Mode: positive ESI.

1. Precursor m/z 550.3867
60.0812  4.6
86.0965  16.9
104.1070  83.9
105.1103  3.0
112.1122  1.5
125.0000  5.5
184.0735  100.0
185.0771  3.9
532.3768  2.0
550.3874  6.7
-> Lipid: LPC 20:1 (C28H56NO7P, [M+H]+). tR 331 s.
Annotated peaks: 60.0812: C3H10N+; 86.0965: C5H12N+; 104.1070: C5H14NO+; 125.0000: C2H6O4P+; 184.0735: C5H15NO4P+; 550.3874: precursor

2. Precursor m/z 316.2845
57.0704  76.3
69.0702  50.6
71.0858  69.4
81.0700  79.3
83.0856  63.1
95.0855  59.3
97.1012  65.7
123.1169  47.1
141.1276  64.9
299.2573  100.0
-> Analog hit: Neodihydroprotolichesterinic acid | CC1C(=O)OC(CCCCCCCCCC(C)(C)C)C1C(=O)O | [M+NH4]+ | delta -27.9949 | -CO. That gives C18H34O3 ([M+NH4]+). The formula is firmer than the structure. tR 332 s.
Annotated peaks: 57.0704: C4H9+; 69.0702: C5H9+; 71.0858: C5H11+; 81.0700: C6H9+; 83.0856: C6H11+; 95.0855: C7H11+; 97.1012: C7H13+; 123.1169: C9H15+; 299.2573: C18H35O3+ (loss of NH3)

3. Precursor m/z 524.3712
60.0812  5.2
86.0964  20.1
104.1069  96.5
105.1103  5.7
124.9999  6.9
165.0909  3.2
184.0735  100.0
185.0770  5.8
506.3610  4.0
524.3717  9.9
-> lysophosphatidylcholine; LPC 18:0; C26H54NO7P; [M+H]+. tR 332 s.
Annotated peaks: 60.0812: C3H10N+; 86.0964: C5H12N+; 104.1069: C5H14NO+; 124.9999: C2H6O4P+; 184.0735: C5H15NO4P+; 506.3610: C26H53NO6P+ (loss of H2O); 524.3717: precursor

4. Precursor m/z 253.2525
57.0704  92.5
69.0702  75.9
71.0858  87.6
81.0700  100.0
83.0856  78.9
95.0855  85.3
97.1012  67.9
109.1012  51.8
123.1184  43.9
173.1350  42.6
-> The ion is C17H33O+. Estimated probability 0.99. tR 333 s.
Annotated peaks: 57.0704: C4H9+; 69.0702: C5H9+; 71.0858: C5H11+; 81.0700: C6H9+; 83.0856: C6H11+; 95.0855: C7H11+; 97.1012: C7H13+; 109.1012: C8H13+

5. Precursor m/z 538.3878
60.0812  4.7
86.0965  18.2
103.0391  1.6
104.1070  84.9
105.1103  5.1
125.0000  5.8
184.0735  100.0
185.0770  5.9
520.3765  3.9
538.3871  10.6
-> Fragments are those of a lysophosphatidylcholine. Mass fits LPC 19:0, C27H56NO7P, as [M+H]+. The spectrum gives chain length, not branching or attachment site. tR 333 s.
Annotated peaks: 60.0812: C3H10N+; 86.0965: C5H12N+; 104.1070: C5H14NO+; 125.0000: C2H6O4P+; 184.0735: C5H15NO4P+; 538.3871: precursor

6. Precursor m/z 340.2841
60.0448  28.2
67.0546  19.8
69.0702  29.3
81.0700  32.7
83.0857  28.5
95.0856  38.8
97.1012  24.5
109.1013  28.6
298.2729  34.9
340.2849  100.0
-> The ion is C20H38NO3+. Estimated probability 1.00. tR 335 s.
Annotated peaks: 60.0448: C2H6NO+; 67.0546: C5H7+; 69.0702: C5H9+; 81.0700: C6H9+; 83.0857: C6H11+; 95.0856: C7H11+; 97.1012: C7H13+; 109.1013: C8H13+; 298.2729: C18H36NO2+ (loss of C2H2O); 340.2849: precursor

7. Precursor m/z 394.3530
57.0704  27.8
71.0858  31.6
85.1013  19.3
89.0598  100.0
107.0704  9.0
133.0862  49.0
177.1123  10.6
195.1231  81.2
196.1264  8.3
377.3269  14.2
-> Ion C21H48NO5+, likely [M+NH4]+ of C21H44O5; structure open. Likely class: Organooxygen compounds. Estimated probability 0.98. tR 337 s.
Candidates for C21H44O5 [M+NH4]+, with the chance of each: 0.30 2-[2-[2-(2-tridecoxyethoxy)ethoxy]ethoxy]ethanol, CCCCCCCCCCCCCOCCOCCOCCOCCO; 0.05 2-[2-[2-[2-(11-methyldodecoxy)ethoxy]ethoxy]ethoxy]ethanol, CC(C)CCCCCCCCCCOCCOCCOCCOCCO; 0.65 none of these
Annotated peaks: 57.0704: C4H9+; 71.0858: C5H11+; 85.1013: C6H13+; 107.0704: C4H11O3+; 195.1231: C8H19O5+; 377.3269: C21H45O5+ (loss of NH3)

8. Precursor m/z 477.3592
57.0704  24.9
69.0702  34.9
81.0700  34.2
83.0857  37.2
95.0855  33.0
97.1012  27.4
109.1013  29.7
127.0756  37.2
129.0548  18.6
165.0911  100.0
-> The ion is C29H49O5+. This ion alone may not settle the call. Estimated probability 0.92. tR 337 s.
Annotated peaks: 57.0704: C4H9+; 69.0702: C5H9+; 81.0700: C6H9+; 83.0857: C6H11+; 95.0855: C7H11+; 97.1012: C7H13+; 109.1013: C8H13+; 127.0756: C7H11O2+; 129.0548: C6H9O3+; 165.0911: C10H13O2+

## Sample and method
Organism: Mus musculus
Acquired on: Q-Exactive
Preparation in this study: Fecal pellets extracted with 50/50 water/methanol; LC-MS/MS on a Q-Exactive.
Latitude and longitude as deposited: 32.84 N, 117.26 W
Extract: 50/50 water/methanol
Medium: high-fat diet
Genotype: LDLR knockout
Treatment: intermittent hypoxia (IHH)
Setting: In chamber
Cage: 10
Dose: 4 weeks
Material: feces
Time: collection 4
Project: Mouse Fecal Metabolites
Tags: Mouse, Fecal, Feces
